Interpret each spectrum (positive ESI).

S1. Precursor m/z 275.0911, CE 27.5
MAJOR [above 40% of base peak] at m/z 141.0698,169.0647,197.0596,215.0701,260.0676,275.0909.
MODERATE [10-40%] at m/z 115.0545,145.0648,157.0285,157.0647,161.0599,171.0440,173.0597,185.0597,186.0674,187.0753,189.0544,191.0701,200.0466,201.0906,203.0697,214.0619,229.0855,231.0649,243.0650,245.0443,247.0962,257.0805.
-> Level 4: C15H14O5 | [M+H]+.
Annotated peaks: 115.0545 C9H7+; 141.0698 C11H9+; 145.0648 C10H9O+; 157.0647 C11H9O+; 161.0599 C10H9O2+; 169.0647 C12H9O+; 171.0440 C11H7O2+; 173.0597 C11H9O2+; 185.0597 C12H9O2+ (C3H6O3 lost); 186.0674 C12H10O2+•; 187.0753 C12H11O2+ (C3H4O3 lost); 189.0544 C11H9O3+ (C4H6O2 lost); 191.0701 C11H11O3+ (C4H4O2 lost); 197.0596 C13H9O2+ (C2H6O3 lost); 200.0466 C12H8O3+•; 201.0906 C13H13O2+ (C2H2O3 lost); 203.0697 C12H11O3+ (C3H4O2 lost); 214.0619 C13H10O3+•; 215.0701 C13H11O3+ (C2H4O2 lost); 229.0855 C14H13O3+ (CH2O2 lost); 231.0649 C13H11O4+ (C2H4O lost); 243.0650 C14H11O4+ (CH4O lost); 245.0443 C13H9O5+ (C2H6 lost); 247.0962 C14H15O4+ (CO lost); 257.0805 C15H13O4+ (H2O lost); 260.0676 C14H12O5+•; 275.0909 C15H15O5+ precursor

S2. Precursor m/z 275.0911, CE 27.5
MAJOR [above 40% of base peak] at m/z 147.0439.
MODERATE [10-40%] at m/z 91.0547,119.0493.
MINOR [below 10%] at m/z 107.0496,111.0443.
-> Ion formula C15H15O5+; adduct and structure open. Class: Cinnamic acids and derivatives. Confidence 0.99.
Annotated peaks: 91.0547 C7H7+; 119.0493 C8H7O+; 147.0439 C9H7O2+

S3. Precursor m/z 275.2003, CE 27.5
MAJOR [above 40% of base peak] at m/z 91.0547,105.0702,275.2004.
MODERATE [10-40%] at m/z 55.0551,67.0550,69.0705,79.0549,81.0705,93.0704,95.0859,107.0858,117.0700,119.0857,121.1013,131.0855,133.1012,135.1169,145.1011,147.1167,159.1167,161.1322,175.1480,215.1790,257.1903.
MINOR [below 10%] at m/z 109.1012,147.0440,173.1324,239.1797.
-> Ion formula C18H27O2+; adduct and structure open. Class: Fatty Acyls. Confidence 1.00.
Annotated peaks: 55.0551 C4H7+; 67.0550 C5H7+; 69.0705 C5H9+; 79.0549 C6H7+; 81.0705 C6H9+; 91.0547 C7H7+; 93.0704 C7H9+; 95.0859 C7H11+; 105.0702 C8H9+; 107.0858 C8H11+; 109.1012 C8H13+; 117.0700 C9H9+; 119.0857 C9H11+; 121.1013 C9H13+; 131.0855 C10H11+; 133.1012 C10H13+; 135.1169 C10H15+; 145.1011 C11H13+; 147.0440 C9H7O2+; 147.1167 C11H15+; 159.1167 C12H15+; 161.1322 C12H17+; 173.1324 C13H17+; 175.1480 C13H19+; 215.1790 C16H23+ (C2H4O2 lost); 239.1797 C18H23+ (2 H2O lost); 257.1903 C18H25O+ (H2O lost); 275.2004 C18H27O2+ precursor

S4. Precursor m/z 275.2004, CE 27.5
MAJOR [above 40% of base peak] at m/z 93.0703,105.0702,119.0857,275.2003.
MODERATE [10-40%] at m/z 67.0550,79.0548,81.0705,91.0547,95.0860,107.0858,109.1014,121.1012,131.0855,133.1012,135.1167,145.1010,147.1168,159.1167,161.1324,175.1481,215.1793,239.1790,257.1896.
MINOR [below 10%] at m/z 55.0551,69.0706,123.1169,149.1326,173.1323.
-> Ion formula C18H27O2+; adduct and structure open. Confidence 1.00.
Annotated peaks: 55.0551 C4H7+; 67.0550 C5H7+; 69.0706 C5H9+; 79.0548 C6H7+; 81.0705 C6H9+; 91.0547 C7H7+; 93.0703 C7H9+; 95.0860 C7H11+; 105.0702 C8H9+; 107.0858 C8H11+; 109.1014 C8H13+; 119.0857 C9H11+; 121.1012 C9H13+; 123.1169 C9H15+; 131.0855 C10H11+; 133.1012 C10H13+; 135.1167 C10H15+; 145.1010 C11H13+; 147.1168 C11H15+; 149.1326 C11H17+; 159.1167 C12H15+; 161.1324 C12H17+; 173.1323 C13H17+; 175.1481 C13H19+; 215.1793 C16H23+ (C2H4O2 lost); 239.1790 C18H23+ (2 H2O lost); 257.1896 C18H25O+ (H2O lost); 275.2003 C18H27O2+ precursor

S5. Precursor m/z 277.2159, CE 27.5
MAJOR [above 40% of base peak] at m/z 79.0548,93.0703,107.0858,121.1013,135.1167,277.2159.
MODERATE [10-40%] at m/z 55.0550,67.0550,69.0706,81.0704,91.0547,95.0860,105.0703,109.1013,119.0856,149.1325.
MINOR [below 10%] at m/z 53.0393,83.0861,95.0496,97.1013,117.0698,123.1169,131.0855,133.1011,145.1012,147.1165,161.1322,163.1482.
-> FA 18:3;O, C18H30O3, [M+H-H2O]+ (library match).
Annotated peaks: 55.0550 C4H7+; 67.0550 C5H7+; 69.0706 C5H9+; 79.0548 C6H7+; 81.0704 C6H9+; 83.0861 C6H11+; 91.0547 C7H7+; 93.0703 C7H9+; 95.0496 C6H7O+; 95.0860 C7H11+; 97.1013 C7H13+; 105.0703 C8H9+; 107.0858 C8H11+; 109.1013 C8H13+; 117.0698 C9H9+; 119.0856 C9H11+; 121.1013 C9H13+; 123.1169 C9H15+; 131.0855 C10H11+; 133.1011 C10H13+; 135.1167 C10H15+; 145.1012 C11H13+; 147.1165 C11H15+; 149.1325 C11H17+; 161.1322 C12H17+; 163.1482 C12H19+; 277.2159 C18H29O2+ precursor

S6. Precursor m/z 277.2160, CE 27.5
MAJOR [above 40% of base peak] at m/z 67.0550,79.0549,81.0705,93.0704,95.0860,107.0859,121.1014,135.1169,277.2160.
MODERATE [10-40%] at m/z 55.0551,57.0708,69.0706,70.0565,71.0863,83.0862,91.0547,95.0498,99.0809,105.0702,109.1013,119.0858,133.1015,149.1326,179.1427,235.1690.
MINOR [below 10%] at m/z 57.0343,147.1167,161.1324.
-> Ion formula C18H29O2+; adduct and structure open. Confidence 1.00.
Annotated peaks: 55.0551 C4H7+; 57.0343 C3H5O+; 57.0708 C4H9+; 67.0550 C5H7+; 69.0706 C5H9+; 71.0863 C5H11+; 79.0549 C6H7+; 81.0705 C6H9+; 83.0862 C6H11+; 91.0547 C7H7+; 93.0704 C7H9+; 95.0498 C6H7O+; 95.0860 C7H11+; 99.0809 C6H11O+; 105.0702 C8H9+; 107.0859 C8H11+; 109.1013 C8H13+; 119.0858 C9H11+; 121.1014 C9H13+; 133.1015 C10H13+; 135.1169 C10H15+; 147.1167 C11H15+; 149.1326 C11H17+; 161.1324 C12H17+; 179.1427 C12H19O+ (C6H10O lost); 235.1690 C15H23O2+ (C3H6 lost); 277.2160 C18H29O2+ precursor

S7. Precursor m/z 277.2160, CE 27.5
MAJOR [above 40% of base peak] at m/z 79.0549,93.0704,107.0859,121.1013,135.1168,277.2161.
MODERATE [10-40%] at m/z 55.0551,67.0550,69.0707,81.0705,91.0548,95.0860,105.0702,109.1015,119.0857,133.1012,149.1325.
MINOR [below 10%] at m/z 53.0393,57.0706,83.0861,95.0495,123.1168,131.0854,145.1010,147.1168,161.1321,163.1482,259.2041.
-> Ion formula C18H29O2+; adduct and structure open. Class: Fatty Acyls. Confidence 1.00.
Annotated peaks: 53.0393 C4H5+; 55.0551 C4H7+; 57.0706 C4H9+; 67.0550 C5H7+; 69.0707 C5H9+; 79.0549 C6H7+; 81.0705 C6H9+; 83.0861 C6H11+; 91.0548 C7H7+; 93.0704 C7H9+; 95.0495 C6H7O+; 95.0860 C7H11+; 105.0702 C8H9+; 107.0859 C8H11+; 109.1015 C8H13+; 119.0857 C9H11+; 121.1013 C9H13+; 123.1168 C9H15+; 131.0854 C10H11+; 133.1012 C10H13+; 135.1168 C10H15+; 145.1010 C11H13+; 147.1168 C11H15+; 149.1325 C11H17+; 161.1321 C12H17+; 163.1482 C12H19+; 277.2161 C18H29O2+ precursor

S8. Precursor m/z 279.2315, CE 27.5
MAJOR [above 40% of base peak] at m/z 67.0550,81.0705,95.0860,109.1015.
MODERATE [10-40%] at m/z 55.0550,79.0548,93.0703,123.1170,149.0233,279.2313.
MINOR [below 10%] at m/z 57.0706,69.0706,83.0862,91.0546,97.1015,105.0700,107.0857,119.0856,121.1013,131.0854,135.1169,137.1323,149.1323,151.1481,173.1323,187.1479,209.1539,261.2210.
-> Ion formula C18H31O2+; adduct and structure open. Class: Fatty Acyls. Confidence 1.00.
Annotated peaks: 55.0550 C4H7+; 57.0706 C4H9+; 67.0550 C5H7+; 69.0706 C5H9+; 79.0548 C6H7+; 81.0705 C6H9+; 83.0862 C6H11+; 91.0546 C7H7+; 93.0703 C7H9+; 95.0860 C7H11+; 107.0857 C8H11+; 109.1015 C8H13+; 121.1013 C9H13+; 123.1170 C9H15+; 131.0854 C10H11+; 135.1169 C10H15+; 137.1323 C10H17+; 261.2210 C18H29O+ (H2O lost); 279.2313 C18H31O2+ precursor

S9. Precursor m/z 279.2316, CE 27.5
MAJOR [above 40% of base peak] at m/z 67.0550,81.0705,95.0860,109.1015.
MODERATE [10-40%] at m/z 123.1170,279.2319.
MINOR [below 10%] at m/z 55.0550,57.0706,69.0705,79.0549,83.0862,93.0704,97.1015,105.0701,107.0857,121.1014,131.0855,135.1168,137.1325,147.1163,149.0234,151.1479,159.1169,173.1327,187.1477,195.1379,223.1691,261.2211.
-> Ion formula C18H31O2+; adduct and structure open. Class: Fatty Acyls. Confidence 1.00.
Annotated peaks: 55.0550 C4H7+; 67.0550 C5H7+; 69.0705 C5H9+; 79.0549 C6H7+; 81.0705 C6H9+; 83.0862 C6H11+; 93.0704 C7H9+; 95.0860 C7H11+; 107.0857 C8H11+; 109.1015 C8H13+; 121.1014 C9H13+; 123.1170 C9H15+; 137.1325 C10H17+; 279.2319 C18H31O2+ precursor

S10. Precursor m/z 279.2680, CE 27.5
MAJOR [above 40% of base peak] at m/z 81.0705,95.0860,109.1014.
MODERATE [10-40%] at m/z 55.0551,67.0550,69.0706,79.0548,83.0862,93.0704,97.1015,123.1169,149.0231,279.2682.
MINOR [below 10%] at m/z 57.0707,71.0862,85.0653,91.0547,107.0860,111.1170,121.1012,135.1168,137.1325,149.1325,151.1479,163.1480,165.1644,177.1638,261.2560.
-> Ion formula C19H35O+; adduct and structure open. Confidence 1.00.
Annotated peaks: 55.0551 C4H7+; 57.0707 C4H9+; 67.0550 C5H7+; 69.0706 C5H9+; 79.0548 C6H7+; 81.0705 C6H9+; 83.0862 C6H11+; 93.0704 C7H9+; 95.0860 C7H11+; 97.1015 C7H13+; 107.0860 C8H11+; 109.1014 C8H13+; 111.1170 C8H15+; 121.1012 C9H13+; 123.1169 C9H15+; 135.1168 C10H15+; 137.1325 C10H17+; 149.1325 C11H17+; 279.2682 C19H35O+ precursor

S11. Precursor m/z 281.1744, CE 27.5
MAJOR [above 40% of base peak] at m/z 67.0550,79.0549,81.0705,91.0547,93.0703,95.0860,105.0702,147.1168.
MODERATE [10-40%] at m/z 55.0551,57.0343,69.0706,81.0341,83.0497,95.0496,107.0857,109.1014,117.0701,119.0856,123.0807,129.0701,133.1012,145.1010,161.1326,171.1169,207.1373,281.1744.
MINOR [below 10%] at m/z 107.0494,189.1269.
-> Ion formula C16H25O4+; adduct and structure open. Confidence 1.00.
Annotated peaks: 55.0551 C4H7+; 57.0343 C3H5O+; 67.0550 C5H7+; 69.0706 C5H9+; 79.0549 C6H7+; 81.0341 C5H5O+; 81.0705 C6H9+; 83.0497 C5H7O+; 91.0547 C7H7+; 93.0703 C7H9+; 95.0496 C6H7O+; 95.0860 C7H11+; 105.0702 C8H9+; 107.0494 C7H7O+; 107.0857 C8H11+; 109.1014 C8H13+; 117.0701 C9H9+; 119.0856 C9H11+; 123.0807 C8H11O+; 129.0701 C10H9+; 133.1012 C10H13+; 145.1010 C11H13+; 147.1168 C11H15+; 161.1326 C12H17+; 171.1169 C13H15+; 189.1269 C13H17O+ (C3H8O3 lost); 207.1373 C13H19O2+ (C3H6O2 lost); 281.1744 C16H25O4+ precursor

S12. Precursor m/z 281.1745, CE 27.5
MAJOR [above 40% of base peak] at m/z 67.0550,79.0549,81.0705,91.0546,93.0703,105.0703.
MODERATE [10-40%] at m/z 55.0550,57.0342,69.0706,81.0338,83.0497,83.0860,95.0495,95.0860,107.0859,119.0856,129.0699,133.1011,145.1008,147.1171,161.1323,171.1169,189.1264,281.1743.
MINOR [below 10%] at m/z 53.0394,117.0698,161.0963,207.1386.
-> Ion formula C16H25O4+; adduct and structure open. Confidence 1.00.
Annotated peaks: 53.0394 C4H5+; 55.0550 C4H7+; 57.0342 C3H5O+; 67.0550 C5H7+; 69.0706 C5H9+; 79.0549 C6H7+; 81.0338 C5H5O+; 81.0705 C6H9+; 83.0497 C5H7O+; 83.0860 C6H11+; 91.0546 C7H7+; 93.0703 C7H9+; 95.0495 C6H7O+; 95.0860 C7H11+; 105.0703 C8H9+; 107.0859 C8H11+; 117.0698 C9H9+; 119.0856 C9H11+; 129.0699 C10H9+; 133.1011 C10H13+; 145.1008 C11H13+; 147.1171 C11H15+; 161.0963 C11H13O+; 161.1323 C12H17+; 171.1169 C13H15+; 207.1386 C13H19O2+ (C3H6O2 lost); 281.1743 C16H25O4+ precursor

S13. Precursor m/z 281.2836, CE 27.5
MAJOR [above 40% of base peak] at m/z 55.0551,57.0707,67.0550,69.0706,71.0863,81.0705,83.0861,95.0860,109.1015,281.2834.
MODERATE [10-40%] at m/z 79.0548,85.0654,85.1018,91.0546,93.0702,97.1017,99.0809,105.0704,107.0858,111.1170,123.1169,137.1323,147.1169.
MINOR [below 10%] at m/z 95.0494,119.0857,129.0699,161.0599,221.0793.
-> Ion formula C19H37O+; adduct and structure open. Confidence 1.00.
Annotated peaks: 55.0551 C4H7+; 57.0707 C4H9+; 67.0550 C5H7+; 69.0706 C5H9+; 71.0863 C5H11+; 79.0548 C6H7+; 81.0705 C6H9+; 83.0861 C6H11+; 85.0654 C5H9O+; 85.1018 C6H13+; 93.0702 C7H9+; 95.0860 C7H11+; 97.1017 C7H13+; 99.0809 C6H11O+; 107.0858 C8H11+; 109.1015 C8H13+; 111.1170 C8H15+; 123.1169 C9H15+; 137.1323 C10H17+; 281.2834 C19H37O+ precursor

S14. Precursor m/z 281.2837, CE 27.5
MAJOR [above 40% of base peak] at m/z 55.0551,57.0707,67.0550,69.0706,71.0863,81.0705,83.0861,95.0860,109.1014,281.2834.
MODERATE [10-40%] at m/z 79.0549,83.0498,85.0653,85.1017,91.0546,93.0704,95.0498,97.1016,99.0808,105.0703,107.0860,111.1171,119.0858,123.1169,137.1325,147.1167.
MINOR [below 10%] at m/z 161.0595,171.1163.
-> Ion formula C19H37O+; adduct and structure open. Confidence 1.00.
Annotated peaks: 55.0551 C4H7+; 57.0707 C4H9+; 67.0550 C5H7+; 69.0706 C5H9+; 71.0863 C5H11+; 79.0549 C6H7+; 81.0705 C6H9+; 83.0498 C5H7O+; 83.0861 C6H11+; 85.0653 C5H9O+; 85.1017 C6H13+; 93.0704 C7H9+; 95.0860 C7H11+; 97.1016 C7H13+; 99.0808 C6H11O+; 107.0860 C8H11+; 109.1014 C8H13+; 111.1171 C8H15+; 123.1169 C9H15+; 137.1325 C10H17+; 281.2834 C19H37O+ precursor

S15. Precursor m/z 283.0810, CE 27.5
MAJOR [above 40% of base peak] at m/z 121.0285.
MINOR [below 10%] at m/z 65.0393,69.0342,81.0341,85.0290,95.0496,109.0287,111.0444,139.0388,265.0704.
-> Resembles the [M+H-H2O]+ spectrum of Glucopyranose, 1-O-[(2E)-3-(2-hydroxyphenyl)-1-oxo-2-propen-1-yl]- (O=C(C=Cc1ccccc1O)OC1OC(CO)C(O)C(O)C1O, m/z 309.0969); the precursor differs by -C2H2. That gives C13H15O7+. The formula is firmer than the structure. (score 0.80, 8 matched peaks).
Annotated peaks: 65.0393 C5H5+; 69.0342 C4H5O+; 81.0341 C5H5O+; 85.0290 C4H5O2+; 109.0287 C6H5O2+; 121.0285 C7H5O2+; 139.0388 C7H7O3+; 265.0704 C13H13O6+ (H2O lost)

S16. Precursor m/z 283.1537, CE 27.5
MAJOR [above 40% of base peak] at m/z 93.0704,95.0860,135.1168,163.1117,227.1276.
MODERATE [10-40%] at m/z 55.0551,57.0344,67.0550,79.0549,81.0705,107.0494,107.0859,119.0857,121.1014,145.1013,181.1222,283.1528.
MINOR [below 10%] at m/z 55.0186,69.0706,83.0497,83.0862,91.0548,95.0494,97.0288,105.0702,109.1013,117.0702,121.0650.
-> Likely formula C15H22O5 ([M+H]+, ion C15H23O5+). Confidence 0.81.
Annotated peaks: 55.0186 C3H3O+; 55.0551 C4H7+; 57.0344 C3H5O+; 67.0550 C5H7+; 69.0706 C5H9+; 79.0549 C6H7+; 81.0705 C6H9+; 83.0497 C5H7O+; 83.0862 C6H11+; 91.0548 C7H7+; 93.0704 C7H9+; 95.0494 C6H7O+; 95.0860 C7H11+; 97.0288 C5H5O2+; 105.0702 C8H9+; 107.0494 C7H7O+; 107.0859 C8H11+; 109.1013 C8H13+; 117.0702 C9H9+; 119.0857 C9H11+; 121.0650 C8H9O+; 121.1014 C9H13+; 135.1168 C10H15+; 145.1013 C11H13+; 163.1117 C11H15O+; 181.1222 C11H17O2+; 227.1276 C12H19O4+ (C3H4O lost); 283.1528 C15H23O5+ precursor

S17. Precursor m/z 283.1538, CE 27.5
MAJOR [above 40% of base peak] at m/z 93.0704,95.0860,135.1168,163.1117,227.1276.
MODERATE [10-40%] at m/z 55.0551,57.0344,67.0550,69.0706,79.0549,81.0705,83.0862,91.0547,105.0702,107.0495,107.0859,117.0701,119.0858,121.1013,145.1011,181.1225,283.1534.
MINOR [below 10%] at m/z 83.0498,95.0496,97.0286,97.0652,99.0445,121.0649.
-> Likely formula C15H22O5 ([M+H]+, ion C15H23O5+). Confidence 0.81.
Annotated peaks: 55.0551 C4H7+; 57.0344 C3H5O+; 67.0550 C5H7+; 69.0706 C5H9+; 79.0549 C6H7+; 81.0705 C6H9+; 83.0498 C5H7O+; 83.0862 C6H11+; 91.0547 C7H7+; 93.0704 C7H9+; 95.0496 C6H7O+; 95.0860 C7H11+; 97.0286 C5H5O2+; 97.0652 C6H9O+; 99.0445 C5H7O2+; 105.0702 C8H9+; 107.0495 C7H7O+; 107.0859 C8H11+; 117.0701 C9H9+; 119.0858 C9H11+; 121.0649 C8H9O+; 121.1013 C9H13+; 135.1168 C10H15+; 145.1011 C11H13+; 163.1117 C11H15O+; 181.1225 C11H17O2+; 227.1276 C12H19O4+ (C3H4O lost); 283.1534 C15H23O5+ precursor

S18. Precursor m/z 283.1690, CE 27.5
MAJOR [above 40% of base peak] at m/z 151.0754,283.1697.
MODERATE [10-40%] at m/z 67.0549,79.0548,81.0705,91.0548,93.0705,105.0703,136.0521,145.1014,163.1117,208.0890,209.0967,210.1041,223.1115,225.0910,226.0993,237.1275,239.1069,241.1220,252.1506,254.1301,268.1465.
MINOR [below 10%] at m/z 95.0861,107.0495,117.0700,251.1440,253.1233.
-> Ion formula C19H23O2+; adduct and structure open. Confidence 1.00.
Annotated peaks: 67.0549 C5H7+; 79.0548 C6H7+; 81.0705 C6H9+; 91.0548 C7H7+; 93.0705 C7H9+; 95.0861 C7H11+; 105.0703 C8H9+; 107.0495 C7H7O+; 117.0700 C9H9+; 136.0521 C8H8O2+•; 145.1014 C11H13+; 151.0754 C9H11O2+; 163.1117 C11H15O+; 208.0890 C15H12O+•; 209.0967 C15H13O+ (C4H10O lost); 210.1041 C15H14O+•; 223.1115 C16H15O+ (C3H8O lost); 225.0910 C15H13O2+ (C4H10 lost); 226.0993 C15H14O2+•; 237.1275 C17H17O+ (C2H6O lost); 239.1069 C16H15O2+ (C3H8 lost); 241.1220 C16H17O2+ (C3H6 lost); 251.1440 C18H19O+ (CH4O lost); 252.1506 C18H20O+•; 253.1233 C17H17O2+ (C2H6 lost); 254.1301 C17H18O2+•; 268.1465 C18H20O2+•; 283.1697 C19H23O2+ precursor

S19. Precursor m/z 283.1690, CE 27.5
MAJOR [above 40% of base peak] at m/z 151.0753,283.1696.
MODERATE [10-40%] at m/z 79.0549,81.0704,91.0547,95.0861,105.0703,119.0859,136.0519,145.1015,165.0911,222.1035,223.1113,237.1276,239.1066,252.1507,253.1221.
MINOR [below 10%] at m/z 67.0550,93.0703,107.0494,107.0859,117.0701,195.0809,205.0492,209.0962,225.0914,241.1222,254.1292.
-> Ion formula C19H23O2+; adduct and structure open. Confidence 1.00.
Annotated peaks: 67.0550 C5H7+; 79.0549 C6H7+; 81.0704 C6H9+; 91.0547 C7H7+; 93.0703 C7H9+; 95.0861 C7H11+; 105.0703 C8H9+; 107.0494 C7H7O+; 107.0859 C8H11+; 117.0701 C9H9+; 119.0859 C9H11+; 136.0519 C8H8O2+•; 145.1015 C11H13+; 151.0753 C9H11O2+; 165.0911 C10H13O2+; 195.0809 C14H11O+ (C5H12O lost); 209.0962 C15H13O+ (C4H10O lost); 222.1035 C16H14O+•; 223.1113 C16H15O+ (C3H8O lost); 225.0914 C15H13O2+ (C4H10 lost); 237.1276 C17H17O+ (C2H6O lost); 239.1066 C16H15O2+ (C3H8 lost); 241.1222 C16H17O2+ (C3H6 lost); 252.1507 C18H20O+•; 253.1221 C17H17O2+ (C2H6 lost); 283.1696 C19H23O2+ precursor

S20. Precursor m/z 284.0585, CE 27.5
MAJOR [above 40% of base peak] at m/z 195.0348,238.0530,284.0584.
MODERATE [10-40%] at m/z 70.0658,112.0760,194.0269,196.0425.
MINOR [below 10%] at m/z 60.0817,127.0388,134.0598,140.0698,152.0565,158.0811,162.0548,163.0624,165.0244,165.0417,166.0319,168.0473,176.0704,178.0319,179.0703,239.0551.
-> Tentative composition C12H14NO5S+. Confidence 0.68.
Annotated peaks: 70.0658 C4H8N+; 112.0760 C6H10NO+; 134.0598 C8H8NO+; 140.0698 C7H10NO2+; 162.0548 C9H8NO2+; 163.0624 C9H9NO2+•; 166.0319 C8H8NOS+; 179.0703 C10H11O3+; 194.0269 C9H8NO2S+ (C3H6O3 lost); 195.0348 C9H9NO2S+•; 196.0425 C9H10NO2S+ (C3H4O3 lost); 238.0530 C11H12NO3S+ (CH2O2 lost); 284.0584 C12H14NO5S+ precursor

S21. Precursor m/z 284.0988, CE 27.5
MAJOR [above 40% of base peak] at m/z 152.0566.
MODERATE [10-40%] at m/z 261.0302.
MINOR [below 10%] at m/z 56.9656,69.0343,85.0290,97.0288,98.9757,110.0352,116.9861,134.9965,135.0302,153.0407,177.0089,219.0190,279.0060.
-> Likely formula C10H13N5O5 ([M+H]+, ion C10H14N5O5+). Confidence 0.97.
Annotated peaks: 152.0566 C5H6N5O+; 153.0407 C5H5N4O2+
Structure candidates for C10H13N5O5 [M+H]+, most likely first: 0.42 Guanosine, Nc1nc2c(ncn2C2OC(CO)C(O)C2O)c(=O)[nH]1; 0.58 none of these

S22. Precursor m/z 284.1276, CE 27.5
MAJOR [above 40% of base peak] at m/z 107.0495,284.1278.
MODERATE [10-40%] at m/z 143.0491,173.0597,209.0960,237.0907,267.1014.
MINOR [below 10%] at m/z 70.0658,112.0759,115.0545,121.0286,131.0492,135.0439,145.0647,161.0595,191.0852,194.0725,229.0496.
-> Ion formula C17H18NO3+; adduct and structure open. Class: Isoquinolines and derivatives. Confidence 1.00.
Annotated peaks: 70.0658 C4H8N+; 107.0495 C7H7O+; 115.0545 C9H7+; 135.0439 C8H7O2+; 143.0491 C10H7O+; 145.0647 C10H9O+; 173.0597 C11H9O2+; 209.0960 C15H13O+ (C2H5NO2 lost); 237.0907 C16H13O2+ (CH5NO lost); 267.1014 C17H15O3+ (NH3 lost); 284.1278 C17H18NO3+ precursor

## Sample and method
Study organism: Cinnamomum camphora
Instrument: Q Exactive
Title: Reference metabolome of Cinnamomum camphora, several tissues, redundant spectra removed
